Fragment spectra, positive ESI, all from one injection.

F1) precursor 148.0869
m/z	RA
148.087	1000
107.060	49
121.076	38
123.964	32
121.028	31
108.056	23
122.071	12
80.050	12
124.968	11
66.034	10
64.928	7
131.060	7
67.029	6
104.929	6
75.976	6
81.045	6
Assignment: Ion formula C8H10N3+; adduct and structure open. (p = 1.00). Retention 8.1 min.
Peak formulas, by exact mass: 148.087: C8H10N3+ (precursor) | 131.060: C8H7N2+ | 122.071: C6H8N3+ | 121.076: C7H9N2+ | 108.056: C5H6N3+ | 107.060: C6H7N2+ | 81.045: C4H5N2+ | 80.050: C5H6N+ | 67.029: C3H3N2+ | 66.034: C4H4N+

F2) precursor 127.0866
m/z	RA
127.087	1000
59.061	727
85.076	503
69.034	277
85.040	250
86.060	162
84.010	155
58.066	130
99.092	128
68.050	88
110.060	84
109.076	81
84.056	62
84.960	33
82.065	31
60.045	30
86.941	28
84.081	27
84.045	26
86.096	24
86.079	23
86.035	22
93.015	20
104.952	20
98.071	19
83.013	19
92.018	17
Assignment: Ion formula C6H11N2O+; adduct and structure open. (p = 1.00). Retention 8.4 min.
Peak formulas, by exact mass: 127.087: C6H11N2O+ (precursor) | 110.060: C6H8NO+ | 109.076: C6H9N2+ | 99.092: C5H11N2+ | 86.060: C4H8NO+ | 85.076: C4H9N2+ | 85.040: C3H5N2O+ | 82.065: C5H8N+ | 69.034: C4H5O+ | 68.050: C4H6N+ | 60.045: C2H6NO+ | 59.061: C2H7N2+ | 58.066: C3H8N+

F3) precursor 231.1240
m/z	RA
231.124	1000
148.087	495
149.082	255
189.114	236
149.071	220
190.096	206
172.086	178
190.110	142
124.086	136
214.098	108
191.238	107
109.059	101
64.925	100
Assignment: Ion formula C12H15N4O+; adduct and structure open. (p = 0.99). Retention 8.5 min.
Peak formulas, by exact mass: 231.124: C12H15N4O+ (precursor) | 214.098: C12H12N3O+ | 190.110: C11H14N2O+• | 189.114: C10H13N4+ | 172.086: C10H10N3+ | 149.082: C7H9N4+ | 149.071: C8H9N2O+ | 148.087: C8H10N3+ | 124.086: C6H10N3+

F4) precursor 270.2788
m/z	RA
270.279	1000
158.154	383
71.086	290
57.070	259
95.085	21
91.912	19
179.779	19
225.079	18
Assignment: Ion formula C17H36NO+; adduct and structure open. (p = 1.00). Retention 8.5 min.
Peak formulas, by exact mass: 270.279: C17H36NO+ (precursor) | 158.154: C9H20NO+ | 95.085: C7H11+ | 71.086: C5H11+ | 57.070: C4H9+

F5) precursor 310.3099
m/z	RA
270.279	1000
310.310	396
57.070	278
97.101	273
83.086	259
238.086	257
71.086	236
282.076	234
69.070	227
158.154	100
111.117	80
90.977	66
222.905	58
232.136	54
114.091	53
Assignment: Ion formula probably C20H40NO+. (p = 0.70). Retention 8.5 min.
Peak formulas, by exact mass: 310.310: C20H40NO+ (precursor) | 270.279: C17H36NO+ | 158.154: C9H20NO+ | 114.091: C6H12NO+ | 111.117: C8H15+ | 97.101: C7H13+ | 83.086: C6H11+ | 71.086: C5H11+ | 69.070: C5H9+ | 57.070: C4H9+

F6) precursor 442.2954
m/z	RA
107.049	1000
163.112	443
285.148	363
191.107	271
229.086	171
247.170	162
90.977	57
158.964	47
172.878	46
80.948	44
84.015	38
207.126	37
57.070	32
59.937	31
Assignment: Ion C27H40NO4+, likely [M+NH4]+ of C27H36O4; structure open. Class: Benzene and substituted derivatives. (p = 0.95). Retention 8.7 min.
Peak formulas, by exact mass: 285.148: C18H21O3+ | 247.170: C16H23O2+ | 229.086: C14H13O3+ | 191.107: C12H15O2+ | 163.112: C11H15O+ | 107.049: C7H7O+

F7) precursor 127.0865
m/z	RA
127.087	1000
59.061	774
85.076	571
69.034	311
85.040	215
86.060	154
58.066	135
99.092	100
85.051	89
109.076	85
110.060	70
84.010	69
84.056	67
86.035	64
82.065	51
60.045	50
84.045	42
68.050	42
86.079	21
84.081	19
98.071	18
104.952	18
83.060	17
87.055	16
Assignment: Ion formula C6H11N2O+; adduct and structure open. (p = 1.00). Retention 8.9 min.
Peak formulas, by exact mass: 127.087: C6H11N2O+ (precursor) | 110.060: C6H8NO+ | 109.076: C6H9N2+ | 99.092: C5H11N2+ | 86.060: C4H8NO+ | 85.076: C4H9N2+ | 85.040: C3H5N2O+ | 84.045: C4H6NO+ | 82.065: C5H8N+ | 69.034: C4H5O+ | 68.050: C4H6N+ | 60.045: C2H6NO+ | 59.061: C2H7N2+ | 58.066: C3H8N+

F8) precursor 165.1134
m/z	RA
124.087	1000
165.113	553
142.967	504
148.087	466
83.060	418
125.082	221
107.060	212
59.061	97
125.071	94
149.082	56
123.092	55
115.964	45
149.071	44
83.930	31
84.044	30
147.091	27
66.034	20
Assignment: Ion formula C8H13N4+; adduct and structure open. (p = 1.00). Retention 8.9 min.
Peak formulas, by exact mass: 165.113: C8H13N4+ (precursor) | 149.082: C7H9N4+ | 148.087: C8H10N3+ | 125.082: C5H9N4+ | 124.087: C6H10N3+ | 123.092: C7H11N2+ | 107.060: C6H7N2+ | 83.060: C4H7N2+ | 59.061: C2H7N2+

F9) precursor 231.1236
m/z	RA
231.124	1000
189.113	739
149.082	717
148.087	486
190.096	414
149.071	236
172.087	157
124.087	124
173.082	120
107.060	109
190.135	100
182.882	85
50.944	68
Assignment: Ion formula C12H15N4O+; adduct and structure open. (p = 0.99). Retention 9.0 min.
Peak formulas, by exact mass: 231.124: C12H15N4O+ (precursor) | 190.096: C10H12N3O+ | 189.113: C10H13N4+ | 173.082: C9H9N4+ | 172.087: C10H10N3+ | 149.082: C7H9N4+ | 149.071: C8H9N2O+ | 148.087: C8H10N3+ | 124.087: C6H10N3+ | 107.060: C6H7N2+

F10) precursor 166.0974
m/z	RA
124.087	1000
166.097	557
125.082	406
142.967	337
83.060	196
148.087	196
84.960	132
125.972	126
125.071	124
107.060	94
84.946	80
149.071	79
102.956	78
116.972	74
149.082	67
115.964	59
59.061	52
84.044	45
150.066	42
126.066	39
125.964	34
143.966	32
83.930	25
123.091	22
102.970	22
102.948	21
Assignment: Ion C8H12N3O+, likely [M+H]+ of C8H11N3O; structure open. (p = 0.96). Retention 9.1 min.
Peak formulas, by exact mass: 166.097: C8H12N3O+ (precursor) | 150.066: C7H8N3O+ | 149.071: C8H9N2O+ | 148.087: C8H10N3+ | 125.071: C6H9N2O+ | 124.087: C6H10N3+ | 107.060: C6H7N2+ | 84.044: C4H6NO+ | 83.060: C4H7N2+ | 59.061: C2H7N2+

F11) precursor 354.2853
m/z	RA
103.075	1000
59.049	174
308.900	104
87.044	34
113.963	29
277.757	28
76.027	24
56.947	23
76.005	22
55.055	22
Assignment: Ion C17H40NO6+, likely [M+NH4]+ of C17H36O6; structure open. Class: Organooxygen compounds. (p = 0.92). Retention 9.4 min.
Ranked candidates for C17H36O6 [M+NH4]+: CCCCOCCOCCOCOCCOCCOCCCC 0.42 | not listed 0.58
Peak formulas, by exact mass: 103.075: C5H11O2+ | 59.049: C3H7O+

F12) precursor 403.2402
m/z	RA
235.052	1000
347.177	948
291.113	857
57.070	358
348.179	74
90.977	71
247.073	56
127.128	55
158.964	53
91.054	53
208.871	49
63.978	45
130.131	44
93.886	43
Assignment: Ion C24H36O3P+, likely [M+H]+ of C24H35O3P; structure open. Class: Benzene and substituted derivatives. (p = 0.96). Retention 9.5 min.
Ranked candidates for C24H35O3P [M+H]+: CC(C)(C)c1ccc(OP(O)Oc2ccc(C(C)(C)C)cc2C(C)(C)C)cc1 0.12 | CC(C)(C)c1ccc(OP(O)Oc2ccccc2C(C)(C)C)c(C(C)(C)C)c1 0.09 | CCCCOP(Oc1ccc(C(C)(C)C)cc1)Oc1ccc(C(C)(C)C)cc1 (in silico) 0.04 | not listed 0.75
Peak formulas, by exact mass: 347.177: C20H28O3P+ | 291.113: C16H20O3P+ | 235.052: C12H12O3P+ | 91.054: C7H7+ | 57.070: C4H9+

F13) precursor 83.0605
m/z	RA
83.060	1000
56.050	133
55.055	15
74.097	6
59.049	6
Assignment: Ion C4H7N2+, likely [M+H]+ of C4H6N2; structure open. (p = 0.97). Retention 9.5 min.
Ranked candidates for C4H6N2 [M+H]+: Fomepizole, Cc1cn[nH]c1 0.19 | 4-methylimidazole, Cc1cnc[nH]1 0.07 | not listed 0.74
Peak formulas, by exact mass: 83.060: C4H7N2+ (precursor) | 56.050: C3H6N+

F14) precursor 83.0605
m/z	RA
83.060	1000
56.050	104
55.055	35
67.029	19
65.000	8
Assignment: Ion C4H7N2+, likely [M+H]+ of C4H6N2; structure open. (p = 0.97). Retention 10.0 min.
Ranked candidates for C4H6N2 [M+H]+: 1-Methylimidazole, Cn1ccnc1 0.17 | 4-methylimidazole, Cc1cnc[nH]1 0.14 | Fomepizole, Cc1cn[nH]c1 0.06 | 2-Methylimidazole, Cc1ncc[nH]1 0.06 | not listed 0.57
Peak formulas, by exact mass: 83.060: C4H7N2+ (precursor) | 67.029: C3H3N2+ | 56.050: C3H6N+

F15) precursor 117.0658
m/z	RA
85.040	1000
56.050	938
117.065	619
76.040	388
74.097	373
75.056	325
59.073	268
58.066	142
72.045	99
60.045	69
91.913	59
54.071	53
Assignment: Ion formula C4H9N2O2+; adduct and structure open. (p = 1.00). Retention 10.1 min.
Peak formulas, by exact mass: 117.065: C4H9N2O2+ (precursor) | 85.040: C3H5N2O+ | 76.040: C2H6NO2+ | 75.056: C2H7N2O+ | 72.045: C3H6NO+ | 60.045: C2H6NO+ | 58.066: C3H8N+ | 56.050: C3H6N+

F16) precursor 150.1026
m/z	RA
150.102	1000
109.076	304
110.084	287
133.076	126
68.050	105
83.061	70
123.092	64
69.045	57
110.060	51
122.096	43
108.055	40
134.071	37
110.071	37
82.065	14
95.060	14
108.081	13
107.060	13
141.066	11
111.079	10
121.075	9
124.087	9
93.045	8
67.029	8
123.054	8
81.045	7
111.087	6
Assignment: Ion formula C8H12N3+; adduct and structure open. (p = 1.00). Retention 10.2 min.
Peak formulas, by exact mass: 150.102: C8H12N3+ (precursor) | 134.071: C7H8N3+ | 133.076: C8H9N2+ | 123.092: C7H11N2+ | 110.071: C5H8N3+ | 109.076: C6H9N2+ | 108.081: C7H10N+ | 108.055: C5H6N3+ | 107.060: C6H7N2+ | 95.060: C5H7N2+ | 83.061: C4H7N2+ | 82.065: C5H8N+ | 69.045: C3H5N2+ | 68.050: C4H6N+

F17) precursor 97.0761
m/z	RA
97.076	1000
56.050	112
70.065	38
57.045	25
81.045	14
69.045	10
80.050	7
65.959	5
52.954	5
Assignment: Ion formula C5H9N2+; adduct and structure open. (p = 1.00). Retention 10.2 min.
Peak formulas, by exact mass: 97.076: C5H9N2+ (precursor) | 81.045: C4H5N2+ | 80.050: C5H6N+ | 70.065: C4H8N+ | 69.045: C3H5N2+ | 57.045: C2H5N2+ | 56.050: C3H6N+

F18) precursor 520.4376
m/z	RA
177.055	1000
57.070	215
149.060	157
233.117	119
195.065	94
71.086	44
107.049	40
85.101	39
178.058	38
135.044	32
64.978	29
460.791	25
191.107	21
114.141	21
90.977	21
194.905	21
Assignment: Ion C32H58NO4+, likely [M+NH4]+ of C32H54O4; structure open. (p = 0.97). Retention 10.2 min.
Peak formulas, by exact mass: 233.117: C14H17O3+ | 195.065: C10H11O4+ | 177.055: C10H9O3+ | 149.060: C9H9O2+ | 107.049: C7H7O+ | 71.086: C5H11+ | 57.070: C4H9+

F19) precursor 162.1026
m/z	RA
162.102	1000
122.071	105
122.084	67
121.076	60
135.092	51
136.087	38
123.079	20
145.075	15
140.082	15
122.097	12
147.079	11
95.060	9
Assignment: Ion formula C9H12N3+; adduct and structure open. (p = 1.00). Retention 10.4 min.
Peak formulas, by exact mass: 162.102: C9H12N3+ (precursor) | 147.079: C8H9N3+• | 145.075: C9H9N2+ | 136.087: C7H10N3+ | 135.092: C8H11N2+ | 123.079: C6H9N3+• | 122.097: C8H12N+ | 122.084: C7H10N2+• | 122.071: C6H8N3+ | 121.076: C7H9N2+ | 95.060: C5H7N2+

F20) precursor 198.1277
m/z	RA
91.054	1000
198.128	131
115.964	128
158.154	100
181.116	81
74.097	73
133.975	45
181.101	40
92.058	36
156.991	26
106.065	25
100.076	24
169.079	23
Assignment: Ion formula C14H16N+; adduct and structure open. Class: Benzene and substituted derivatives. (p = 1.00). Retention 10.5 min.
Peak formulas, by exact mass: 198.128: C14H16N+ (precursor) | 181.101: C14H13+ | 91.054: C7H7+

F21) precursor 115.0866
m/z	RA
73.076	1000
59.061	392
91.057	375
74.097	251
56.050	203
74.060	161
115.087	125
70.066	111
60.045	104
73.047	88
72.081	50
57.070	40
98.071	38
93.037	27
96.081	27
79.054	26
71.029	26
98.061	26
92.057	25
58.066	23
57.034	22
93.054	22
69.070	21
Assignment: Ion C5H11N2O+, likely [M+H]+ of C5H10N2O; structure open. (p = 0.96). Retention 10.5 min.
Ranked candidates for C5H10N2O [M+H]+: N-ethanimidoyl-N-methylacetamide, CC(=N)N(C)C(C)=O 0.07 | N-(1-aminopropylidene)acetamide, CCC(N)=NC(C)=O 0.05 | not listed 0.88
Peak formulas, by exact mass: 115.087: C5H11N2O+ (precursor) | 74.060: C3H8NO+ | 73.076: C3H9N2+ | 72.081: C4H10N+ | 70.066: C4H8N+ | 60.045: C2H6NO+ | 59.061: C2H7N2+ | 57.070: C4H9+ | 56.050: C3H6N+

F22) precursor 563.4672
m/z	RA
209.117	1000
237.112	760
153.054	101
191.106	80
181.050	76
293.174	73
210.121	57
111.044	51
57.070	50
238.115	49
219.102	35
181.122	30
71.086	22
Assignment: Ion formula C35H63O5+; adduct and structure open. (p = 0.98). Retention 10.5 min.
Peak formulas, by exact mass: 293.174: C17H25O4+ | 237.112: C13H17O4+ | 209.117: C12H17O3+ | 191.106: C12H15O2+ | 181.050: C9H9O4+ | 153.054: C8H9O3+ | 111.044: C6H7O2+ | 57.070: C4H9+

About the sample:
MS platform: Q Exactive
Preparation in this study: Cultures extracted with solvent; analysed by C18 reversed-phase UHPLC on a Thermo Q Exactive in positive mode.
Sample metadata: method: C18 RP-UHPLC positive, Q Exactive; run type: standard
Title: cheese cultures - Jan 2018
Tags: cheese, bacteria, fungi, untargeted
